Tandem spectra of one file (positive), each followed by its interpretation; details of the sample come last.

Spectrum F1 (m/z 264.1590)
{"moz": [42.033,55.018,55.054,68.996,94.028,95.036,108.043,123.032,136.039,140.032], "abundance": [0.280,0.815,1.000,0.657,0.272,0.736,0.333,0.458,0.576,0.694], "ann": ["C2H4N+","C3H3O+","C4H7+","","C5H4NO+ (C10H18O2 lost)","C5H5NO+•","C6H6NO+ (C9H16O2 lost)","C6H5NO2+•","C7H6NO2+ (C8H16O lost)",""]}
Ion C15H22NO3+, likely [M+H]+ of C15H21NO3; structure open. (p = 0.91). Elutes at 13.7 min.
Possible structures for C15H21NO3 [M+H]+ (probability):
Pyridoxatin, C=CC1CC(C)CC(C)C1c1c(O)ccn(O)c1=O, p=0.48
C=C(C)C1CCC(C)CC1c1c(O)ccn(O)c1=O, p=0.06
CC1CCC2C(C1)c1c(ccn(O)c1=O)OC2(C)C, p=0.06
none of these, p=0.40

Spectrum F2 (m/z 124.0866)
{"moz": [42.033,42.066,53.037,66.033,67.040,68.047,79.054,83.060,107.060,124.086], "abundance": [0.901,0.025,0.010,0.039,0.010,0.015,0.033,0.585,0.023,1.000], "ann": ["C2H4N+ (C4H6N2 lost)","","","C4H4N+ (C2H6N2 lost)","","","","C4H7N2+ (C2H3N lost)","","precursor"]}
Composition C6H10N3+; not identified further. (p = 0.98). Elutes at 13.7 min.

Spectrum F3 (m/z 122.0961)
{"moz": [53.037,65.038,67.052,79.054,81.069,106.065,107.073,119.938,120.079,122.096], "abundance": [0.028,0.032,0.031,0.194,0.076,0.133,0.119,0.016,0.016,1.000], "ann": ["","C5H5+ (C3H7N lost)","","C6H7+ (C2H5N lost)","C6H9+ (C2H3N lost)","C7H8N+ (CH4 lost)","C7H9N+•","","","precursor"]}
Composition C8H12N+; not identified further. Likely class: Pyridines and derivatives. (p = 1.00). Elutes at 13.8 min.

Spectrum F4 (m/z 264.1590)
{"moz": [125.132,136.037,140.033,154.048,163.062,168.065,178.989,182.081,223.008,264.158], "abundance": [0.055,0.052,0.557,0.354,0.070,0.219,0.075,0.219,0.045,1.000], "ann": ["C9H17+ (C6H5NO3 lost)","","C6H6NO3+ (C9H16 lost)","","C9H9NO2+•","C8H10NO3+ (C7H12 lost)","","C9H12NO3+ (C6H10 lost)","","precursor"]}
Ion C15H22NO3+, likely [M+H]+ of C15H21NO3; structure open. (p = 0.94). Elutes at 13.8 min.
Possible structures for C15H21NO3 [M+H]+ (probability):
Pyridoxatin, C=CC1CC(C)CC(C)C1c1c(O)ccn(O)c1=O, p=0.38
CC1CCC2C(C1)c1c(ccn(O)c1=O)OC2(C)C, p=0.11
C=C(C)C1CCC(C)CC1c1c(O)ccn(O)c1=O, p=0.07
CC1CC(C)C2c3c(ccn(O)c3=O)OC(C)C2C1 (in silico), p=0.05
none of these, p=0.39

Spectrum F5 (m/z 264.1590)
{"moz": [55.016,55.054,122.094,140.034,154.049,168.064,177.912,180.065,182.082,222.113], "abundance": [0.107,0.229,0.077,1.000,0.663,0.370,0.077,0.170,0.162,0.066], "ann": ["","C4H7+","","C6H6NO3+ (C9H16 lost)","C7H8NO3+ (C8H14 lost)","C8H10NO3+ (C7H12 lost)","","C9H10NO3+ (C6H12 lost)","","C12H16NO3+ (C3H6 lost)"]}
Ion C15H22NO3+, likely [M+H]+ of C15H21NO3; structure open. (p = 0.95). Elutes at 13.8 min.
Possible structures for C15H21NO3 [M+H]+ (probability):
Pyridoxatin, C=CC1CC(C)CC(C)C1c1c(O)ccn(O)c1=O, p=0.38
CC1CCC2C(C1)c1c(ccn(O)c1=O)OC2(C)C, p=0.11
C=C(C)C1CCC(C)CC1c1c(O)ccn(O)c1=O, p=0.07
CC1CC(C)C2c3c(ccn(O)c3=O)OC(C)C2C1 (in silico), p=0.05
none of these, p=0.39

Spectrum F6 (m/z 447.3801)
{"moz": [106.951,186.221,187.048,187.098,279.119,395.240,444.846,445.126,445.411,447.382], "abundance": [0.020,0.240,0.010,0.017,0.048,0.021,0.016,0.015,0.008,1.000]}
No annotation. Elutes at 13.8 min.

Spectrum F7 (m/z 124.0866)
{"moz": [42.033,42.066,66.034,77.039,82.075,83.060,83.106,107.061,124.087], "abundance": [1.000,0.022,0.042,0.017,0.012,0.700,0.010,0.093,0.803], "ann": ["C2H4N+ (C4H6N2 lost)","","C4H4N+ (C2H6N2 lost)","","","C4H7N2+ (C2H3N lost)","","C6H7N2+ (NH3 lost)","precursor"]}
Composition C6H10N3+; not identified further. (p = 1.00). Elutes at 13.8 min.

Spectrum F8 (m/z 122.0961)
{"moz": [41.038,53.038,65.038,77.038,78.033,79.054,81.070,106.064,107.072,122.096], "abundance": [0.020,0.121,0.036,0.028,0.015,0.210,0.135,0.105,0.091,1.000], "ann": ["C3H5+ (C5H7N lost)","C4H5+ (C4H7N lost)","C5H5+ (C3H7N lost)","C6H5+ (C2H7N lost)","C5H4N+ (C3H8 lost)","C6H7+ (C2H5N lost)","C6H9+ (C2H3N lost)","C7H8N+ (CH4 lost)","C7H9N+•","precursor"]}
Composition C8H12N+; not identified further. Likely class: Pyridines and derivatives. (p = 1.00). Elutes at 13.8 min.

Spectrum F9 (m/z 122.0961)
{"moz": [41.038,42.033,51.023,65.039,77.038,79.054,80.049,106.065,107.074,120.080], "abundance": [0.424,0.202,0.221,0.211,1.000,0.634,0.293,0.286,0.196,0.318], "ann": ["C3H5+ (C5H7N lost)","C2H4N+ (C6H8 lost)","C4H3+ (C4H9N lost)","C5H5+ (C3H7N lost)","C6H5+ (C2H7N lost)","C6H7+ (C2H5N lost)","C5H6N+ (C3H6 lost)","C7H8N+ (CH4 lost)","C7H9N+•",""]}
Ion C8H12N+, likely [M+H]+ of C8H11N; structure open. Likely class: Pyridines and derivatives. (p = 0.98). Elutes at 13.8 min.
Possible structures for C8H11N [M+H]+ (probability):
2,4,6-Trimethylpyridine, Cc1cc(C)nc(C)c1, p=0.16
2,3,5-Trimethylpyridine, Cc1cnc(C)c(C)c1, p=0.09
2,3,6-trimethylpyridine, Cc1ccc(C)c(C)n1, p=0.09
2,4,5-trimethylpyridine, Cc1cc(C)c(C)cn1, p=0.03
none of these, p=0.63

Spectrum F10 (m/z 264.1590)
{"moz": [68.012,97.100,128.032,140.034,154.049,168.065,180.066,182.080,210.113,264.160], "abundance": [0.064,0.045,0.020,0.524,0.231,0.208,0.012,0.075,0.013,1.000], "ann": ["C3H2NO+ (C12H20O2 lost)","C7H13+ (C8H9NO3 lost)","","C6H6NO3+ (C9H16 lost)","C7H8NO3+ (C8H14 lost)","C8H10NO3+ (C7H12 lost)","","","","precursor"]}
Ion C15H22NO3+, likely [M+H]+ of C15H21NO3; structure open. (p = 0.95). Elutes at 13.8 min.
Possible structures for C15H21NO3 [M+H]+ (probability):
Pyridoxatin, C=CC1CC(C)CC(C)C1c1c(O)ccn(O)c1=O, p=0.38
CC1CCC2C(C1)c1c(ccn(O)c1=O)OC2(C)C, p=0.11
C=C(C)C1CCC(C)CC1c1c(O)ccn(O)c1=O, p=0.07
CC1CC(C)C2c3c(ccn(O)c3=O)OC(C)C2C1 (in silico), p=0.05
none of these, p=0.39

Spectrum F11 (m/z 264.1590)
{"moz": [86.022,108.044,140.034,149.046,154.050,168.065,180.066,182.081,208.095,234.101], "abundance": [0.048,0.127,1.000,0.057,0.218,0.197,0.121,0.161,0.057,0.064], "ann": ["","C6H6NO+ (C9H16O2 lost)","C6H6NO3+ (C9H16 lost)","","C7H8NO3+ (C8H14 lost)","C8H10NO3+ (C7H12 lost)","C9H10NO3+ (C6H12 lost)","C9H12NO3+ (C6H10 lost)","",""]}
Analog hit: 2-hydroxy-6,6a,8,10-tetramethyl-6,7,8,9,10,10a-hexahydroisochromeno[4,3-c]pyridin-1-one | CC1CC(C)C2c3c(ccn(O)c3=O)OC(C)C2(C)C1 | [M+H]+ | delta -14.0157 | -CH2. (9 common, 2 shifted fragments) That gives C15H21NO3 ([M+H]+). The link is tentative. Elutes at 13.8 min.

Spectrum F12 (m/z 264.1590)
{"moz": [42.034,51.023,55.018,55.054,68.012,94.027,95.036,123.030,136.039,140.034], "abundance": [0.490,0.507,0.704,0.659,0.665,0.496,1.000,0.582,0.688,0.742], "ann": ["C2H4N+","C4H3+","C3H3O+","C4H7+","","","C5H5NO+•","","C7H6NO2+ (C8H16O lost)","C6H6NO3+ (C9H16 lost)"]}
Ion C15H22NO3+, likely [M+H]+ of C15H21NO3; structure open. (p = 0.91). Elutes at 13.8 min.
Possible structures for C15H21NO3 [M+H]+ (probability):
Pyridoxatin, C=CC1CC(C)CC(C)C1c1c(O)ccn(O)c1=O, p=0.48
C=C(C)C1CCC(C)CC1c1c(O)ccn(O)c1=O, p=0.06
CC1CCC2C(C1)c1c(ccn(O)c1=O)OC2(C)C, p=0.06
none of these, p=0.40

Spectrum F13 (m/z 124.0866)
{"moz": [42.033,42.066,43.028,58.066,66.033,67.039,83.060,107.060,109.077,124.087], "abundance": [0.917,0.023,0.021,0.018,0.034,0.018,0.641,0.061,0.018,1.000], "ann": ["C2H4N+ (C4H6N2 lost)","","","","","","C4H7N2+ (C2H3N lost)","C6H7N2+ (NH3 lost)","","precursor"]}
Composition C6H10N3+; not identified further. (p = 1.00). Elutes at 13.8 min.

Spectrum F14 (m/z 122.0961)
{"moz": [41.038,65.038,77.038,79.054,79.078,81.070,106.065,107.072,120.080,122.096], "abundance": [0.045,0.019,0.045,0.290,0.011,0.042,0.090,0.112,0.028,1.000], "ann": ["C3H5+ (C5H7N lost)","C5H5+ (C3H7N lost)","C6H5+ (C2H7N lost)","C6H7+ (C2H5N lost)","","C6H9+ (C2H3N lost)","C7H8N+ (CH4 lost)","C7H9N+•","","precursor"]}
Ion C8H12N+, likely [M+H]+ of C8H11N; structure open. Likely class: Pyridines and derivatives. (p = 0.98). Elutes at 13.8 min.
Possible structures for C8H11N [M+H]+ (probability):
2,4,6-Trimethylpyridine, Cc1cc(C)nc(C)c1, p=0.48
2,3,6-trimethylpyridine, Cc1ccc(C)c(C)n1, p=0.06
none of these, p=0.46

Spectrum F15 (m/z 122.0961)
{"moz": [41.038,53.038,65.038,77.038,79.054,80.049,81.068,92.048,106.065,120.079], "abundance": [0.165,0.184,0.078,1.000,0.854,0.100,0.120,0.112,0.415,0.185], "ann": ["C3H5+ (C5H7N lost)","C4H5+ (C4H7N lost)","C5H5+ (C3H7N lost)","C6H5+ (C2H7N lost)","C6H7+ (C2H5N lost)","C5H6N+ (C3H6 lost)","","","C7H8N+ (CH4 lost)",""]}
Ion C8H12N+, likely [M+H]+ of C8H11N; structure open. Likely class: Pyridines and derivatives. (p = 0.99). Elutes at 13.8 min.
Possible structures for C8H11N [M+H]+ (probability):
2,4,6-Trimethylpyridine, Cc1cc(C)nc(C)c1, p=0.28
2,3,6-trimethylpyridine, Cc1ccc(C)c(C)n1, p=0.06
2,3,5-Trimethylpyridine, Cc1cnc(C)c(C)c1, p=0.04
none of these, p=0.62

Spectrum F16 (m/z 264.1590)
{"moz": [140.034,140.096,141.914,154.049,168.064,168.153,180.061,182.076,196.095,264.160], "abundance": [0.589,0.015,0.015,0.202,0.108,0.014,0.016,0.017,0.014,1.000], "ann": ["C6H6NO3+ (C9H16 lost)","","","C7H8NO3+ (C8H14 lost)","","","","","","precursor"]}
Ion C15H22NO3+, likely [M+H]+ of C15H21NO3; structure open. (p = 0.96). Elutes at 13.8 min.
Possible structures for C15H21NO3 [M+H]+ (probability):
Pyridoxatin, C=CC1CC(C)CC(C)C1c1c(O)ccn(O)c1=O, p=0.38
CC1CCC2C(C1)c1c(ccn(O)c1=O)OC2(C)C, p=0.11
C=C(C)C1CCC(C)CC1c1c(O)ccn(O)c1=O, p=0.07
CC1CC(C)C2c3c(ccn(O)c3=O)OC(C)C2C1 (in silico), p=0.05
none of these, p=0.39

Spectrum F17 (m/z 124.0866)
{"moz": [42.033,42.068,66.034,80.048,83.060,84.043,107.060,122.058,124.087], "abundance": [1.000,0.019,0.106,0.012,0.644,0.015,0.113,0.014,0.811], "ann": ["C2H4N+ (C4H6N2 lost)","","C4H4N+ (C2H6N2 lost)","","C4H7N2+ (C2H3N lost)","","C6H7N2+ (NH3 lost)","","precursor"]}
Composition C6H10N3+; not identified further. (p = 1.00). Elutes at 13.9 min.

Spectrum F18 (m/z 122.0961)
{"moz": [41.038,51.022,53.038,65.039,66.046,77.038,79.054,106.064,107.072,120.080], "abundance": [0.141,0.250,0.316,0.167,0.163,1.000,0.819,0.471,0.165,0.161], "ann": ["C3H5+ (C5H7N lost)","","C4H5+ (C4H7N lost)","C5H5+ (C3H7N lost)","","C6H5+ (C2H7N lost)","C6H7+ (C2H5N lost)","","C7H9N+•",""]}
Ion C8H12N+, likely [M+H]+ of C8H11N; structure open. Likely class: Pyridines and derivatives. (p = 0.99). Elutes at 13.9 min.
Possible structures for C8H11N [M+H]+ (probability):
2,4,6-Trimethylpyridine, Cc1cc(C)nc(C)c1, p=0.28
2,3,6-trimethylpyridine, Cc1ccc(C)c(C)n1, p=0.06
2,3,5-Trimethylpyridine, Cc1cnc(C)c(C)c1, p=0.04
none of these, p=0.62

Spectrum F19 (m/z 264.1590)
{"moz": [55.018,55.053,69.068,123.030,140.034,154.050,166.050,168.065,182.079,264.157], "abundance": [0.090,0.122,0.042,0.034,1.000,0.255,0.052,0.143,0.040,0.068], "ann": ["","","","","C6H6NO3+ (C9H16 lost)","C7H8NO3+ (C8H14 lost)","C8H8NO3+ (C7H14 lost)","C8H10NO3+ (C7H12 lost)","","precursor"]}
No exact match. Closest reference: 2-hydroxy-6,6a,8,10-tetramethyl-6,7,8,9,10,10a-hexahydroisochromeno[4,3-c]pyridin-1-one, CC1CC(C)C2c3c(ccn(O)c3=O)OC(C)C2(C)C1 ([M+H]+ 278.1751), shifted by -14.0157 (-CH2). 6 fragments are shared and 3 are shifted. So [M+H]+ of C15H21NO3. The formula is firmer than the structure. Elutes at 13.9 min.

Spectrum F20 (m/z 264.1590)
{"moz": [41.038,55.018,77.037,78.033,95.035,104.048,123.030,136.039,140.034,148.038], "abundance": [0.208,0.814,0.266,0.293,0.726,0.292,0.591,1.000,0.978,0.371], "ann": ["C3H5+","C3H3O+","","","","C7H6N+ (C8H16O3 lost)","","C7H6NO2+ (C8H16O lost)","C6H6NO3+ (C9H16 lost)","C8H6NO2+ (C7H16O lost)"]}
Ion C15H22NO3+, likely [M+H]+ of C15H21NO3; structure open. (p = 0.91). Elutes at 13.9 min.
Possible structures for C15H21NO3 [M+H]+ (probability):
Pyridoxatin, C=CC1CC(C)CC(C)C1c1c(O)ccn(O)c1=O, p=0.48
C=C(C)C1CCC(C)CC1c1c(O)ccn(O)c1=O, p=0.06
CC1CCC2C(C1)c1c(ccn(O)c1=O)OC2(C)C, p=0.06
none of these, p=0.40

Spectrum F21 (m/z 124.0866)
{"moz": [42.033,42.067,43.029,59.060,66.033,78.034,83.060,83.105,107.060,124.087], "abundance": [0.823,0.016,0.019,0.033,0.128,0.013,0.810,0.014,0.078,1.000], "ann": ["C2H4N+ (C4H6N2 lost)","","","","C4H4N+ (C2H6N2 lost)","","C4H7N2+ (C2H3N lost)","","C6H7N2+ (NH3 lost)","precursor"]}
Composition C6H10N3+; not identified further. (p = 1.00). Elutes at 13.9 min.

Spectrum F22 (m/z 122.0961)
{"moz": [41.038,53.038,54.035,55.054,65.039,79.054,81.070,106.064,107.073,122.097], "abundance": [0.101,0.079,0.028,0.027,0.053,0.225,0.091,0.099,0.049,1.000], "ann": ["C3H5+ (C5H7N lost)","C4H5+ (C4H7N lost)","","C4H7+ (C4H5N lost)","C5H5+ (C3H7N lost)","C6H7+ (C2H5N lost)","C6H9+ (C2H3N lost)","C7H8N+ (CH4 lost)","C7H9N+•","precursor"]}
Composition C8H12N+; not identified further. Likely class: Pyridines and derivatives. (p = 1.00). Elutes at 13.9 min.

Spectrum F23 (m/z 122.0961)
{"moz": [41.038,51.022,53.038,65.038,66.046,77.039,79.054,80.049,106.065,120.081], "abundance": [0.291,0.237,0.418,0.161,0.244,1.000,0.888,0.096,0.344,0.262], "ann": ["C3H5+ (C5H7N lost)","C4H3+ (C4H9N lost)","C4H5+ (C4H7N lost)","C5H5+ (C3H7N lost)","","C6H5+ (C2H7N lost)","C6H7+ (C2H5N lost)","C5H6N+ (C3H6 lost)","C7H8N+ (CH4 lost)",""]}
Ion C8H12N+, likely [M+H]+ of C8H11N; structure open. Likely class: Pyridines and derivatives. (p = 0.99). Elutes at 13.9 min.
Possible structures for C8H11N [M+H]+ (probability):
2,4,6-Trimethylpyridine, Cc1cc(C)nc(C)c1, p=0.28
2,3,6-trimethylpyridine, Cc1ccc(C)c(C)n1, p=0.06
2,3,5-Trimethylpyridine, Cc1cnc(C)c(C)c1, p=0.04
none of these, p=0.62

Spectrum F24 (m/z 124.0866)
{"moz": [42.033,42.060,54.034,66.034,83.060,84.061,96.043,107.058,122.023,124.086], "abundance": [0.939,0.035,0.026,0.073,0.811,0.025,0.025,0.077,0.025,1.000], "ann": ["C2H4N+ (C4H6N2 lost)","","","C4H4N+ (C2H6N2 lost)","C4H7N2+ (C2H3N lost)","","","","","precursor"]}
Composition C6H10N3+; not identified further. (p = 0.98). Elutes at 13.9 min.

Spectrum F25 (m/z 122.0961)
{"moz": [41.037,53.038,77.038,78.046,79.054,81.069,105.068,106.064,107.073,122.096], "abundance": [0.031,0.050,0.035,0.012,0.139,0.081,0.010,0.041,0.144,1.000], "ann": ["","C4H5+ (C4H7N lost)","C6H5+ (C2H7N lost)","","C6H7+ (C2H5N lost)","C6H9+ (C2H3N lost)","","","C7H9N+•","precursor"]}
Composition C8H12N+; not identified further. Likely class: Pyridines and derivatives. (p = 1.00). Elutes at 13.9 min.

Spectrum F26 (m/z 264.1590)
{"moz": [55.053,69.069,83.084,116.063,136.039,140.034,154.049,168.065,180.066,194.083], "abundance": [0.150,0.063,0.124,0.075,0.031,1.000,0.269,0.384,0.044,0.029], "ann": ["C4H7+","C5H9+ (C10H13NO3 lost)","","","","C6H6NO3+ (C9H16 lost)","C7H8NO3+ (C8H14 lost)","C8H10NO3+ (C7H12 lost)","C9H10NO3+ (C6H12 lost)",""]}
Composition C15H22NO3+; not identified further. (p = 0.98). Elutes at 13.9 min.

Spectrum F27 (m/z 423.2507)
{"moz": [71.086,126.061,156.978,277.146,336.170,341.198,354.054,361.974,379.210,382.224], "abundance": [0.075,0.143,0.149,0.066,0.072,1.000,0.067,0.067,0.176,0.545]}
No annotation. Elutes at 13.9 min.

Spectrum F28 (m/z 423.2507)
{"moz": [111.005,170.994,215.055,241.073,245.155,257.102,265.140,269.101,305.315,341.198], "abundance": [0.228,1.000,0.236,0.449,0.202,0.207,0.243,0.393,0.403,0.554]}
No confident match or formula. Elutes at 13.9 min.

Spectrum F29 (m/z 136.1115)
{"moz": [67.055,120.081,121.089,121.121,121.148,136.111], "abundance": [0.036,0.052,0.874,0.034,0.027,1.000], "ann": ["C5H7+ (C4H7N lost)","C8H10N+ (CH4 lost)","C8H11N+•","","","precursor"]}
Composition C9H14N+; not identified further. (p = 1.00). Elutes at 13.9 min.

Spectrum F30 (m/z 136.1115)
{"moz": [41.026,43.017,52.030,77.038,79.054,91.055,105.058,106.064,120.081,121.088], "abundance": [0.168,0.251,0.210,0.910,0.792,0.469,0.191,0.217,1.000,0.175], "ann": ["","","","C6H5+ (C3H9N lost)","C6H7+ (C3H7N lost)","C7H7+ (C2H7N lost)","","","C8H10N+ (CH4 lost)","C8H11N+•"]}
Composition C9H14N+; not identified further. (p = 1.00). Elutes at 13.9 min.

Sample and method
Species: Aspergillus section Flavi
MS platform: Agilent Quadrupole Time-of-Flight LC/MS
Preparation in this study: Three-point inoculation on CYA, 7 days at 25 C in the dark; plugs extracted with isopropanol:ethyl acetate (1:3) with 1% formic acid, sonicated, dried, redissolved in methanol; Agilent QTOF LC-MS/MS, positive ESI.
Material: agar culture plugs
Time: 7 days
Medium: Czapek yeast agar (CYA)
Extract: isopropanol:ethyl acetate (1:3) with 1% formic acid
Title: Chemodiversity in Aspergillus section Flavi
